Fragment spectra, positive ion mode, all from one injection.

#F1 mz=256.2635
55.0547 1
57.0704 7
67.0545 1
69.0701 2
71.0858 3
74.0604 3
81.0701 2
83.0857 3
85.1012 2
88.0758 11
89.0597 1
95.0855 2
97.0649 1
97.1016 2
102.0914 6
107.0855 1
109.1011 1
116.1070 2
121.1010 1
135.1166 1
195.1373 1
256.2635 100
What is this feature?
Main product ions: 102.0914 C5H12NO+, 88.0758 C4H10NO+, 83.0857 C6H11+, 74.0604 C3H8NO+, 71.0858 C5H11+, 57.0704 C4H9+. Neutral formula C16H33NO ([M+H]+); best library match Palmitamide, SMILES CCCCCCCCCCCCCCCC(N)=O. Shorthand FA 16:0 amide. Chain isomers are possible. Belongs to Fatty Acyls. RT = 5.0 min

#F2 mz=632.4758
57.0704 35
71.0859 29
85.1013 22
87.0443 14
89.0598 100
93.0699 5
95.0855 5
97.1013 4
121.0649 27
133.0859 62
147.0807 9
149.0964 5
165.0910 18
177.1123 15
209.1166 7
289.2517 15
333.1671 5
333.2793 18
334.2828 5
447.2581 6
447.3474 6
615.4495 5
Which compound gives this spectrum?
Level 3: related to the [M+NH4]+ ion of Nonoxynol-9, CCCCCCCCCc1ccc(OCCOCCOCCOCCOCCOCCOCCOCCOCCO)cc1, with +CH2 -O (-1.9793 Da). (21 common, 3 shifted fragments) Likely C34H62O9, observed as [M+NH4]+. The formula is firmer than the structure. RT = 5.0 min

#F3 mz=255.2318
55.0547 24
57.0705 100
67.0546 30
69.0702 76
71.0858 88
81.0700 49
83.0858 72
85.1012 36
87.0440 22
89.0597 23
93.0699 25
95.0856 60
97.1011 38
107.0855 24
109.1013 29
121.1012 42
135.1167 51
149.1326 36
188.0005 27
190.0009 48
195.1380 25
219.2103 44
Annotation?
The ion is C16H31O2+. Class: Fatty Acyls. Confidence 1.00. RT = 5.0 min

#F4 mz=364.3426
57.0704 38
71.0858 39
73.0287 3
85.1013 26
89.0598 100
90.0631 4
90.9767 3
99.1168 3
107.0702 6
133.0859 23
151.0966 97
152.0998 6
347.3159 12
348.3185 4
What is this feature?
Ion C20H46NO4+, likely [M+NH4]+ of C20H42O4; structure open. Class: Organooxygen compounds. Confidence 0.98. RT = 5.0 min.
Structure candidates for C20H42O4 [M+NH4]+, most likely first: 2-[2-(2-tetradecoxyethoxy)ethoxy]ethanol, CCCCCCCCCCCCCCOCCOCCOCCO: 0.44; not listed: 0.56

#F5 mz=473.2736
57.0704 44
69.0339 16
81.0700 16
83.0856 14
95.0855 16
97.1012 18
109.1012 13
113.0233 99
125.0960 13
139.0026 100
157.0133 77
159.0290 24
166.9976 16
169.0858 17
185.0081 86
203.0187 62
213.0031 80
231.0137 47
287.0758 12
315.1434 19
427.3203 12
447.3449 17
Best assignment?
Ion C24H41O9+, likely [M+H]+ of C24H40O9; structure open. Class: Carboxylic acids and derivatives. Confidence 0.97. RT = 5.0 min.
Structure candidates for C24H40O9 [M+H]+, most likely first: tetrabutyl oxolane-2,3,4,5-tetracarboxylate, CCCCOC(=O)C1OC(C(=O)OCCCC)C(C(=O)OCCCC)C1C(=O)OCCCC: 0.07; tetrakis(2-methylpropyl) oxolane-2,3,4,5-tetracarboxylate, CC(C)COC(=O)C1OC(C(=O)OCC(C)C)C(C(=O)OCC(C)C)C1C(=O)OCC(C)C: 0.03; not listed: 0.90

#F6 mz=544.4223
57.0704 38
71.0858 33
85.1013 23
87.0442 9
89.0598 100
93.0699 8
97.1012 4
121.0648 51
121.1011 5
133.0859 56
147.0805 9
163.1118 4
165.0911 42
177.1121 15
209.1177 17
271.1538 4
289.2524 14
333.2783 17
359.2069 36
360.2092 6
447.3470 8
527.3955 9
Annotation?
Ion C30H58NO7+, likely [M+NH4]+ of C30H54O7; structure open. Class: Benzene and substituted derivatives. Confidence 1.00. RT = 5.0 min

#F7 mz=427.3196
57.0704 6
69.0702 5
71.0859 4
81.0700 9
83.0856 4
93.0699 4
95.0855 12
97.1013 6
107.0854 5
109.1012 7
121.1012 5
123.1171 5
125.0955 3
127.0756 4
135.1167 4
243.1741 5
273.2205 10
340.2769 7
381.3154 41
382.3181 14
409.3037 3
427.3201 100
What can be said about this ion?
Assigned ions: 381.3154 C27H41O+, 273.2205 C19H29O+, 95.0855 C7H11+, 81.0700 C6H9+. Ion C28H43O3+, likely [M+H]+ of C28H42O3; structure open. Confidence 0.94. RT = 5.1 min.
Structure candidates for C28H42O3 [M+H]+, most likely first: CC1(C)CCCC2(C)C1CCC1(C)C3CCC4(C)CCC(C(=O)O)CC4C3=CC(=O)C12: 0.31; not listed: 0.69

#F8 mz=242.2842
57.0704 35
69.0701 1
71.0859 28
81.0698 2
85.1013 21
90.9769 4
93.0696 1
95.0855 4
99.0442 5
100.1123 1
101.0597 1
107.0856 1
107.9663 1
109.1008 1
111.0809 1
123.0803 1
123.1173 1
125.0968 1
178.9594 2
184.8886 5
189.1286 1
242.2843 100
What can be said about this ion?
Fragment formulas: 85.1013 C6H13+, 71.0859 C5H11+, 57.0704 C4H9+. The ion is C16H36N+. Class: Organonitrogen compounds. Confidence 1.00. RT = 5.1 min

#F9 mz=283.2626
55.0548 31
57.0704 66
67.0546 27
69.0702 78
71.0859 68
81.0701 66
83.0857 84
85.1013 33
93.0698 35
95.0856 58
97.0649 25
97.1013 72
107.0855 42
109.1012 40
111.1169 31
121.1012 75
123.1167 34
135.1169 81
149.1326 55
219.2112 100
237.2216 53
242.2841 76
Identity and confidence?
[M+H]+ of C18H34O2. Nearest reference: FA 18:1; the fit is partial. Double-bond position and branching are not determined. Compound class: fatty acid. RT = 5.1 min

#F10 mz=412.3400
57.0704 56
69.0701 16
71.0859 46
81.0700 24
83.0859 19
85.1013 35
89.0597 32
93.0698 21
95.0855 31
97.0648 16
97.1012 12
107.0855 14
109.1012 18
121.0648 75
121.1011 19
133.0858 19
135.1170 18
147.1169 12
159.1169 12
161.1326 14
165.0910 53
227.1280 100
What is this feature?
Ion C24H46NO4+, likely [M+NH4]+ of C24H42O4; structure open. Confidence 0.96. RT = 5.1 min.
Structure candidates for C24H42O4 [M+NH4]+, most likely first: 2-[2-(2-dodecoxyethoxy)ethoxy]ethoxybenzene, CCCCCCCCCCCCOCCOCCOCCOc1ccccc1: 0.16; not listed: 0.84

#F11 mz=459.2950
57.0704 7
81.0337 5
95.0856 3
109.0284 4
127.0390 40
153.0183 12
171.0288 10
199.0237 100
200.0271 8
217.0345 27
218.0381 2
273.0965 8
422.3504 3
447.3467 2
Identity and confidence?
Main product ions: 199.0237 C8H7O6+, 127.0390 C6H7O3+. Ion C24H43O8+, likely [M+H]+ of C24H42O8; structure open. Class: Carboxylic acids and derivatives. Confidence 0.96. RT = 5.1 min.
Structure candidates for C24H42O8 [M+H]+, most likely first: tetrabutyl butane-1,2,3,4-tetracarboxylate, CCCCOC(=O)CC(C(=O)OCCCC)C(CC(=O)OCCCC)C(=O)OCCCC: 0.37; tetrakis(2-methylpropyl) butane-1,2,3,4-tetracarboxylate, CC(C)COC(=O)CC(C(=O)OCC(C)C)C(CC(=O)OCC(C)C)C(=O)OCC(C)C: 0.13; tetrabutan-2-yl butane-1,2,3,4-tetracarboxylate, CCC(C)OC(=O)CC(C(=O)OC(C)CC)C(CC(=O)OC(C)CC)C(=O)OC(C)CC: 0.04; tetratert-butyl butane-1,2,3,4-tetracarboxylate, CC(C)(C)OC(=O)CC(C(=O)OC(C)(C)C)C(CC(=O)OC(C)(C)C)C(=O)OC(C)(C)C: 0.03; not listed: 0.43

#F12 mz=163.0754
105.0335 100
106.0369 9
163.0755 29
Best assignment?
The ion is C10H11O2+. Confidence 1.00. RT = 5.2 min.
Structure candidates for C10H10O2 [M+H]+, most likely first: Benzoylacetone, CC(=O)CC(=O)c1ccccc1: 0.48; Allyl benzoate, C=CCOC(=O)c1ccccc1: 0.10; not listed: 0.42

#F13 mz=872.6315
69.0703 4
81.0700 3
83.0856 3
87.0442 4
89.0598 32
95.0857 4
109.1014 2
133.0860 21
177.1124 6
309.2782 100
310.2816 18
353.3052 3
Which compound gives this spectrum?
Ion C44H90NO15+, likely [M+NH4]+ of C44H86O15; structure open. Confidence 0.92. RT = 5.2 min.
Structure candidates for C44H86O15 [M+NH4]+, most likely first: CCCCCCCCC=CCCCCCCCC(=O)OCCOCCOCCOCCOCCOCCOCCOCCOCCOCCOCCOCCOCCO (in silico): 0.20; not listed: 0.80

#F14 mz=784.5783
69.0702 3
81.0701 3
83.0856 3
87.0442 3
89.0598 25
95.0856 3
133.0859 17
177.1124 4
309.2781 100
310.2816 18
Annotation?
Peaks explained: 309.2781 C20H37O2+, 89.0598 C4H9O2+. Ion C40H82NO13+, likely [M+NH4]+ of C40H78O13; structure open. Confidence 0.98. RT = 5.3 min.
Structure candidates for C40H78O13 [M+NH4]+, most likely first: CCCCCCCCC=CCCCCCCCC(=O)OCCOCCOCCOCCOCCOCCOCCOCCOCCOCCOCCO (in silico): 0.20; not listed: 0.80

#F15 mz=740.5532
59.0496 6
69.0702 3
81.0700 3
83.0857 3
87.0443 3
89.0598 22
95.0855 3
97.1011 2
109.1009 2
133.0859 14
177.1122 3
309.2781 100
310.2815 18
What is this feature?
Ion C38H78NO12+, likely [M+NH4]+ of C38H74O12; structure open. Class: Fatty Acyls. Confidence 1.00. RT = 5.3 min.
Structure candidates for C38H74O12 [M+NH4]+, most likely first: CCCCCCCCC=CCCCCCCCC(=O)OCCOCCOCCOCCOCCOCCOCCOCCOCCOCCO (in silico): 0.22; not listed: 0.78

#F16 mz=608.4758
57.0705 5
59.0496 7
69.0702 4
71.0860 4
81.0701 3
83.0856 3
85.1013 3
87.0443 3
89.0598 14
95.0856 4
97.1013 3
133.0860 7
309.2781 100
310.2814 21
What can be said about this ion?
Ion C32H66NO9+, likely [M+NH4]+ of C32H62O9; structure open. Class: Fatty Acyls. Confidence 0.98. RT = 5.4 min.
Structure candidates for C32H62O9 [M+NH4]+, most likely first: CCCCCCCCC=CCCCCCCCC(=O)OCCOCCOCCOCCOCCOCCOCCO (in silico): 0.17; not listed: 0.83

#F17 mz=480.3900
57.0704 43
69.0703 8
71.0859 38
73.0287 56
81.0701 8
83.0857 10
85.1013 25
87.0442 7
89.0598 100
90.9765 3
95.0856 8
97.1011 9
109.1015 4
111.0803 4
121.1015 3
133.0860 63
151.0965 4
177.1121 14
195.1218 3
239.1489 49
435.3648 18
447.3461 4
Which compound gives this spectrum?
Ion C25H54NO7+, likely [M+NH4]+ of C25H50O7; structure open. Class: Carboxylic acids and derivatives. Confidence 0.91. RT = 5.4 min.
Structure candidates for C25H50O7 [M+NH4]+, most likely first: CCCCCCCCCCCCCCOCCOCCOCCOCCOCCOC=O (in silico): 0.11; CCCCCCCCCCCCCOCCOCCOCCOCCOCCOC(C)=O: 0.05; not listed: 0.84

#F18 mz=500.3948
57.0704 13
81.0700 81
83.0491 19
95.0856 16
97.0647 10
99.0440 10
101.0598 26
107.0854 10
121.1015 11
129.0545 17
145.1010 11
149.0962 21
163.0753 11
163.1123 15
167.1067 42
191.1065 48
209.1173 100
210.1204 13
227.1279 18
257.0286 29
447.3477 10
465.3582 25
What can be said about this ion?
Fragment formulas: 209.1173 C12H17O3+, 191.1065 C12H15O2+, 167.1067 C10H15O2+, 81.0700 C6H9+. Ion C28H54NO6+, likely [M+NH4]+ of C28H50O6; structure open. Confidence 0.95. RT = 5.4 min

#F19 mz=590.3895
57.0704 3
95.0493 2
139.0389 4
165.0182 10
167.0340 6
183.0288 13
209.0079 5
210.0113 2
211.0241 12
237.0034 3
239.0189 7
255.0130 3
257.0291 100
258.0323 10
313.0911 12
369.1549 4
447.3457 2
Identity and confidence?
Unknown. RT = 5.4 min

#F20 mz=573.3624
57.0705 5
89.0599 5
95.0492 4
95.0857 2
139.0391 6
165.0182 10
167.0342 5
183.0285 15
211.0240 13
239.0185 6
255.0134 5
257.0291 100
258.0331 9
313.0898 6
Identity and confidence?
No annotation. RT = 5.4 min

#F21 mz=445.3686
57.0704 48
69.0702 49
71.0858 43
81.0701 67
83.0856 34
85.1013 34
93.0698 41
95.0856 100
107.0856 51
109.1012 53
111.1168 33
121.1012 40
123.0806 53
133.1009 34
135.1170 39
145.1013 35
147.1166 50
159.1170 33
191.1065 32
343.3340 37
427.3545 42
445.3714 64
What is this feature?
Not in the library, but it fragments like Cholestan-3-One (CC(C)CCCC(C)C1CCC2C3CCC4CC(=O)CCC4(C)C3CCC12C) offset by +58.0055 = +C2H2O2. (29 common, 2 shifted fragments) Ion C29H49O3+, neutral C29H48O3. The formula is firmer than the structure. RT = 5.4 min

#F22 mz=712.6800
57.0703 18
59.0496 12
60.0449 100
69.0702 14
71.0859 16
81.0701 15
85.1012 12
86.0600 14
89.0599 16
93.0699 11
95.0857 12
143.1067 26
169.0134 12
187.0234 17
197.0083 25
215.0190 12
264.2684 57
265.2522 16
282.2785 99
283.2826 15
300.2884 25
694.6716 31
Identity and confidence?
The ion is C44H90NO5+. Class: Sphingolipids. Confidence 0.93. RT = 5.5 min

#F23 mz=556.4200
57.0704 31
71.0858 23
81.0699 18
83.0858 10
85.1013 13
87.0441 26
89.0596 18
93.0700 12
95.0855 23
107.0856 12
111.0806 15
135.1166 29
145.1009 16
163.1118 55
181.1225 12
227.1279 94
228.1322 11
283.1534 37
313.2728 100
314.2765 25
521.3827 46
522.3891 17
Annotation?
Peaks explained: 521.3827 C31H53O6+, 313.2728 C19H37O3+, 227.1279 C12H19O4+, 163.1118 C11H15O+. Ion C31H58NO7+, likely [M+NH4]+ of C31H54O7; structure open. Class: Glycerolipids. Confidence 0.98. RT = 5.5 min

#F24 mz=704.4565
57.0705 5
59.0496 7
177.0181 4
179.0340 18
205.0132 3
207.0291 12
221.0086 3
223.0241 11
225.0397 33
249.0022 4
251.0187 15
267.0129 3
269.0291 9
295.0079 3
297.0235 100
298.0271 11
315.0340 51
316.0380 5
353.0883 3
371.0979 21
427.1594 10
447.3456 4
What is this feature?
Not annotated. RT = 5.6 min

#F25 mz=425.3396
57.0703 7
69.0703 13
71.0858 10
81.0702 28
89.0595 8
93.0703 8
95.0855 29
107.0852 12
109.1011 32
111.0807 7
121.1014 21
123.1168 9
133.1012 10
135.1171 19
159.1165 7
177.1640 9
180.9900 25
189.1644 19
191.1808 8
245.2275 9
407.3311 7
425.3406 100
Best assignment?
Fragment formulas: 189.1644 C14H21+, 135.1171 C10H15+, 121.1014 C9H13+, 109.1011 C8H13+, 95.0855 C7H11+, 81.0702 C6H9+. The ion is C29H45O2+. Confidence 1.00. RT = 5.6 min

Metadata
Organism or sample type: Homo sapiens
MS platform: Q Exactive
Sample metadata: time: day 1; material: arm skin swab; extract: ethanol-water (9:1); method: C18 reverse phase, positive ESI, Q Exactive
